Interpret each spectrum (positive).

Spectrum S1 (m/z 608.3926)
- weak [<10%]: 367.1780
- medium [10-30%]: 89.0604 [C4H9O2+]; 177.1143; 268.1628; 285.1328 [C14H21O6+]; 319.1104; 348.1666; 363.1278; 365.1438; 381.1379; 591.3650 [C26H55O14+ (NH3 lost)]
- strong [30-70%]: 133.0872 [C6H13O3+]; 347.1618
- very strong [>70%]: 267.1591 [C15H23O4+]
Assignment: Ion formula C26H58NO14+; adduct and structure open. Class: Organooxygen compounds. Estimated probability 1.00. It comes off at 204 s.

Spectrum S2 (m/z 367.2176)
- weak [<10%]: 197.0154; 209.0742 [C15H10F+ (C8H18N2O lost)]; 215.0275; 221.0749 [C16H10F+ (C7H18N2O lost)]; 247.0910; 252.1332; 309.1727; 365.2474
- medium [10-30%]: 293.1430 [C19H18FN2+ (C4H10O lost)]; 349.2056 [C23H26FN2+ (H2O lost)]; 365.1487; 365.2005
- strong [30-70%]: 251.1312
- very strong [>70%]: 367.2166 [C23H28FN2O+ precursor]
Assignment: C23H28FN2O+ fits the precursor and fragments; [M+H]+ of C23H27FN2O. Structure not assigned. It comes off at 228 s.

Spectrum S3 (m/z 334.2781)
- weak [<10%]: 95.0850 [C7H11+]; 97.1017 [C7H13+]; 105.0338 [C7H5O+]; 107.0857 [C8H11+]; 121.0288 [C7H5O2+]; 121.1023 [C9H13+]; 150.0640; 165.0563; 166.0598; 197.0157; 319.2773
- medium [10-30%]: 80.0502 [C5H6N+]; 149.0611 [C9H9O2+ (C12H27N lost)]
- very strong [>70%]: 334.2782 [C21H36NO2+ precursor]
Assignment: Ion formula C21H36NO2+; adduct and structure open. Estimated probability 1.00. It comes off at 314 s.
Chance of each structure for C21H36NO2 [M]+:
- 16-pyridin-1-ium-1-ylhexadecanoic acid, O=C(O)CCCCCCCCCCCCCCC[n+]1ccccc1, p=0.24
- not listed, p=0.76

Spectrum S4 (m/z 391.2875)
- medium [10-30%]: 373.2769 [C24H37O3+ (H2O lost)]
- strong [30-70%]: 133.1016 [C10H13+]; 145.1021 [C11H13+]; 147.1179 [C11H15+]; 159.1174 [C12H15+]; 161.1335 [C12H17+]; 199.1493 [C15H19+ (C9H20O4 lost)]; 201.1649 [C15H21+ (C9H18O4 lost)]; 215.1808 [C16H23+ (C8H16O4 lost)]; 309.2597 [C23H33+ (CH6O4 lost)]; 337.2549 [C24H33O+ (3 H2O lost)]; 356.2692
- very strong [>70%]: 327.2717 [C23H35O+ (CH2O2 + H2O lost)]; 355.2663 [C24H35O2+ (2 H2O lost)]
Assignment: [M+H]+ of 12-Ketolithocholic acid (C24H38O4); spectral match. CC(CCC(=O)O)C1CCC2C3CCC4CC(O)CCC4(C)C3CC(=O)C12C A positional isomer or stereoisomer could give the same spectrum. Class: Steroids and steroid derivatives. It comes off at 324 s.

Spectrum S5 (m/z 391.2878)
- medium [10-30%]: 133.1017 [C10H13+]; 145.1028 [C11H13+]; 356.2702
- strong [30-70%]: 147.1180 [C11H15+]; 159.1178 [C12H15+]; 161.1336 [C12H17+]; 199.1490 [C15H19+ (C9H20O4 lost)]; 201.1653 [C15H21+ (C9H18O4 lost)]; 213.1655 [C16H21+ (C8H18O4 lost)]; 215.1811 [C16H23+ (C8H16O4 lost)]; 309.2597 [C23H33+ (CH6O4 lost)]; 327.2709 [C23H35O+ (CH2O2 + H2O lost)]; 337.2550 [C24H33O+ (3 H2O lost)]
- very strong [>70%]: 355.2662 [C24H35O2+ (2 H2O lost)]
Assignment: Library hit: 12-Ketolithocholic acid; C24H38O4; [M+H]+; O=C(O)CCC(C)C1CCC2C3CCC4CC(O)CCC4(C)C3CC(=O)C12C. (Steroids and steroid derivatives). It comes off at 326 s.

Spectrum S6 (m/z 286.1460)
- weak [<10%]: 86.0968 [C5H12N+ from *N1CCCCC1]; 103.0545 [C8H7+ (C9H13NO3 lost)]; 112.0762 [C6H10NO+ from *C(=O)N1CCCCC1]; 159.0452 [C10H7O2+ (C7H13NO lost)]; 173.0607 [C11H9O2+ from *C=CC=Cc1ccc2c(c1)OCO2]
- medium [10-30%]: 115.0546 [C9H7+ (C8H13NO3 lost)]; 131.0497 [C9H7O+ (C8H13NO2 lost)]; 143.0499 [C10H7O+ (C7H13NO2 lost)]; 161.0606; 171.0450 [C11H7O2+ (C6H13NO lost)]; 202.0593; 286.1459 [C17H20NO3+ precursor]
- strong [30-70%]: 135.0446 [C8H7O2+ (C9H13NO lost)]
- very strong [>70%]: 201.0560 [C12H9O3+ from *C(=O)C=CC=Cc1ccc2c(c1)OCO2]
Assignment: [M+H]+, C17H19NO3, O=C(C=CC=Cc1ccc2c(c1)OCO2)N1CCCCC1, Piperine [level 2] Isomers are not excluded. (Alkaloids and derivatives). It comes off at 327 s.

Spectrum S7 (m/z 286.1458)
- weak [<10%]: 86.0967 [C5H12N+]; 103.0546 [C8H7+ (C9H13NO3 lost)]; 112.0760 [C6H10NO+ (C11H10O2 lost)]; 159.0450 [C10H7O2+ (C7H13NO lost)]; 173.0605 [C11H9O2+ (C6H11NO lost)]
- medium [10-30%]: 115.0547 [C9H7+ (C8H13NO3 lost)]; 143.0497 [C10H7O+ (C7H13NO2 lost)]; 161.0607; 171.0451 [C11H7O2+ (C6H13NO lost)]; 202.0592; 286.1459 [C17H20NO3+ precursor]
- strong [30-70%]: 131.0496 [C9H7O+ (C8H13NO2 lost)]; 135.0446 [C8H7O2+ (C9H13NO lost)]
- very strong [>70%]: 201.0558 [C12H9O3+ (C5H11N lost)]
Assignment: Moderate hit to Piperine, O=C(C=CC=Cc1ccc2c(c1)OCO2)N1CCCCC1; C17H19NO3 as [M+H]+. The formula is firmer than the structure. Compound class: Alkaloids and derivatives. It comes off at 329 s.

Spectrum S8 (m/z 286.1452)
- weak [<10%]: 112.0755 [C6H10NO+ from *C(=O)N1CCCCC1]; 131.0490 [C9H7O+ (C8H13NO2 lost)]; 136.0466; 151.0999; 159.0446 [C10H7O2+ (C7H13NO lost)]; 172.0475; 173.0601 [C11H9O2+ from *C=CC=Cc1ccc2c(c1)OCO2]
- medium [10-30%]: 115.0546 [C9H7+ (C8H13NO3 lost)]; 143.0497 [C10H7O+ (C7H13NO2 lost)]; 171.0450 [C11H7O2+ (C6H13NO lost)]; 202.0592; 286.1459 [C17H20NO3+ precursor]
- strong [30-70%]: 135.0443 [C8H7O2+ (C9H13NO lost)]
- very strong [>70%]: 201.0556 [C12H9O3+ from *C(=O)C=CC=Cc1ccc2c(c1)OCO2]
Assignment: Putatively Piperine (C17H19NO3, [M+H]+): O=C(C=CC=Cc1ccc2c(c1)OCO2)N1CCCCC1 A positional isomer or stereoisomer could give the same spectrum. Belongs to Alkaloids and derivatives. It comes off at 334 s.

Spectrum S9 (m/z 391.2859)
- medium [10-30%]: 147.1169 [C11H15+]; 149.1326 [C11H17+]; 159.1173 [C12H15+]; 199.1485 [C15H19+ (C9H20O4 lost)]; 201.1644 [C15H21+ (C9H18O4 lost)]; 213.1645 [C16H21+ (C8H18O4 lost)]; 215.1804 [C16H23+ (C8H16O4 lost)]; 227.1798 [C17H23+ (C7H16O4 lost)]; 310.2625; 337.2544 [C24H33O+ (3 H2O lost)]; 356.2677
- strong [30-70%]: 145.1014 [C11H13+]; 355.2646 [C24H35O2+ (2 H2O lost)]
- very strong [>70%]: 309.2589 [C23H33+ (CH6O4 lost)]
Assignment: 12-Ketolithocholic acid, C24H38O4, [M+H]+, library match (level 2). SMILES CC(CCC(=O)O)C1CCC2C3CCC4CC(O)CCC4(C)C3CC(=O)C12C. (Lipids and lipid-like molecules / Steroids and steroid derivatives). It comes off at 337 s.

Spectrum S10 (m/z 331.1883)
- weak [<10%]: 121.0268; 150.0617; 165.0523; 197.0933; 229.1215 [C15H17O2+ (C5H10O2 lost)]
- medium [10-30%]: 173.0583 [C11H9O2+ (C9H18O2 lost)]; 191.1057 [C12H15O2+ (C8H12O2 lost)]; 225.1246; 243.1371 [C16H19O2+ (C4H8O2 lost)]; 267.1728 [C19H23O+ (CH2O2 + H2O lost)]
- strong [30-70%]: 105.0319; 215.1053 [C14H15O2+ (C6H12O2 lost)]; 285.1836 [C19H25O2+ (CH2O2 lost)]
- very strong [>70%]: 149.0582 [C9H9O2+ (C11H18O2 lost)]
Assignment: Formula C20H26O4, ion [M+H]+. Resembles carnosol (CC(C)c1cc2c(c(O)c1O)C13CCCC(C)(C)C1CC2OC3=O) but not peak for peak; possibly an isomer. Belongs to Lipids and lipid-like molecules > Prenol lipids. It comes off at 367 s.

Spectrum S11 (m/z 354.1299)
- weak [<10%]: 77.0382; 95.0470; 106.0327; 145.0600; 164.0748; 181.0306; 199.0406 [C12H7O3+ (C6H14NNaO2 lost)]; 239.0710; 281.0968; 303.0623; 325.0814; 343.0955
- strong [30-70%]: 163.0706
- very strong [>70%]: 105.0303 [C5H6NaO+]
Assignment: Ion formula C18H21NNaO5+; adduct and structure open. This ion alone may not settle the call. Estimated probability 0.91. It comes off at 405 s.

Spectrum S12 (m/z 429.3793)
- weak [<10%]: 90.9783; 137.0981 [C9H13O+]; 149.0972 [C10H13O+]; 175.1151; 201.1305; 233.1576
- medium [10-30%]: 163.1138 [C11H15O+]; 166.0971; 177.0932 [C11H13O2+]; 191.1090 [C12H15O2+]; 205.1260; 219.1409; 429.3784
- very strong [>70%]: 165.0929 [C10H13O2+]
Assignment: Ion formula C29H49O2+; adduct and structure open. Class: Prenol lipids. Estimated probability 0.98. It comes off at 609 s.
Chance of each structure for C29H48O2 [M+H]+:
- Cc1c(C)c2c(c(C)c1O)CCC(C)(C=CCC(C)CCCC(C)CCCC(C)C)O2, p=0.26
- not listed, p=0.74

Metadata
Organism or sample type: Homo sapiens
MS platform: impact
Sample metadata: material: Urine; method: C18 RP-UHPLC, positive mode, Bruker Maxis Impact
Data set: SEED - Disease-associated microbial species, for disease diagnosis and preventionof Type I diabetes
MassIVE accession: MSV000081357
